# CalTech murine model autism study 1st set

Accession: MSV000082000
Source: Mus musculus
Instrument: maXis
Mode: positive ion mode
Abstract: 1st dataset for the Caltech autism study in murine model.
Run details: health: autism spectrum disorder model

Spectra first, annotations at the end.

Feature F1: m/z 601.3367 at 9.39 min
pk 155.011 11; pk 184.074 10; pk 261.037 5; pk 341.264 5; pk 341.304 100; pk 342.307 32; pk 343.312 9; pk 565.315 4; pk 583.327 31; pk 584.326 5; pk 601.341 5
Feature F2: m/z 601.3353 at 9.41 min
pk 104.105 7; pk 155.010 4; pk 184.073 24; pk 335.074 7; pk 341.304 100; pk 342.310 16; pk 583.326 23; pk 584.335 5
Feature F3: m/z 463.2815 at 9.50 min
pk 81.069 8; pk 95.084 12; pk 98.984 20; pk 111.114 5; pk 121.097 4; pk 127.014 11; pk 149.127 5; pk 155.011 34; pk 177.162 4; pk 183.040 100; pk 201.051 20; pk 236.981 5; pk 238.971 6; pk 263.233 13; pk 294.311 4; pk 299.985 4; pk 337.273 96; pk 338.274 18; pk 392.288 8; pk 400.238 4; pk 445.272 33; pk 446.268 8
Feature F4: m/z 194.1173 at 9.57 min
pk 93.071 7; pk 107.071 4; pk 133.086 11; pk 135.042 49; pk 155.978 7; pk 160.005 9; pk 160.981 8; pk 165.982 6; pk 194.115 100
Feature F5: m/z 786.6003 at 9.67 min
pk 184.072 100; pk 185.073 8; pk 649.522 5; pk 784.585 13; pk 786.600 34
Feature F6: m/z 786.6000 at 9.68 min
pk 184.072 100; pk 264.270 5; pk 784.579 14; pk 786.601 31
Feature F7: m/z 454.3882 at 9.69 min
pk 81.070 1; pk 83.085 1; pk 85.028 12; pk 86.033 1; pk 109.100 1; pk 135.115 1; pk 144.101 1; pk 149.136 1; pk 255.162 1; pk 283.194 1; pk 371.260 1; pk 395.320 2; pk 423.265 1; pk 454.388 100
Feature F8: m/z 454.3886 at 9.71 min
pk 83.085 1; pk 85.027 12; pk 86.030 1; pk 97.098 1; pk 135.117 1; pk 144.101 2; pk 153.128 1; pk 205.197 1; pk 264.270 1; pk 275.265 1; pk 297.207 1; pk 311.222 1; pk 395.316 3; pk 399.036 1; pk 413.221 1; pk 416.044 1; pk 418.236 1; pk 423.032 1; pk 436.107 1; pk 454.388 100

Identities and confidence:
F1 (601.3367): [M+H]+ of LPI 18:0, C27H53O12P. Confidence 0.91.
Fragment ions: 341.264 C20H37O4+ | 341.304 C21H41O3+
F2 (601.3353): [M+H]+ of LPI 18:0, C27H53O12P.
Fragment ions: 155.010 C3H8O5P+ | 341.304 C21H41O3+
F3 (463.2815): C23H44O7P+; most likely C23H43O7P as [M+H]+. No structure assigned. Class: Glycerophospholipids. Confidence 0.92.
Ranked candidates for C23H43O7P [M+H]+: CCCCCC=CCC=CCCCCCCCC(=O)OCC(O)COP(=O)(O)OCC 50% | CCCCCC=CCC=CCCCCCCCC(=O)OC(CO)COP(=O)(O)OCC (in silico) 3% | other 47%
Fragment ions: 81.069 C6H9+ | 95.084 C7H11+ | 98.984 H4O4P+ | 127.014 C2H8O4P+ | 177.162 C13H21+ | 183.040 C5H12O5P+ | 201.051 C5H14O6P+ | 337.273 C21H37O3+
F4 (194.1173): The ion is C11H16NO2+. Confidence 0.94.
Fragment ions: 135.042 C8H7O2+ (loss of C3H9N) | 194.115 C11H16NO2+ precursor
F5 (786.6003): [M+H]+ of PC 36:2, C44H84NO8P (rule-based lipid annotation).
Fragment ions: 184.072 C5H15NO4P+ | 786.600 C44H85NO8P+ precursor
F6 (786.6000): phosphatidylcholine; PC 36:2; C44H84NO8P; [M+H]+.
Fragment ions: 184.072 C5H15NO4P+ | 786.601 C44H85NO8P+ precursor
F7 (454.3882): The ion is C27H52NO4+. Class: Fatty Acyls. Confidence 1.00.
Fragment ions: 81.070 C6H9+ | 83.085 C6H11+ | 85.028 C4H5O2+ | 109.100 C8H13+ | 135.115 C10H15+ | 144.101 C7H14NO2+ | 454.388 C27H52NO4+ precursor
F8 (454.3886): acylcarnitine; CAR 20:1; C27H51NO4; [M+H]+.
Fragment ions: 83.085 C6H11+ | 85.027 C4H5O2+ | 144.101 C7H14NO2+ | 454.388 C27H52NO4+ precursor
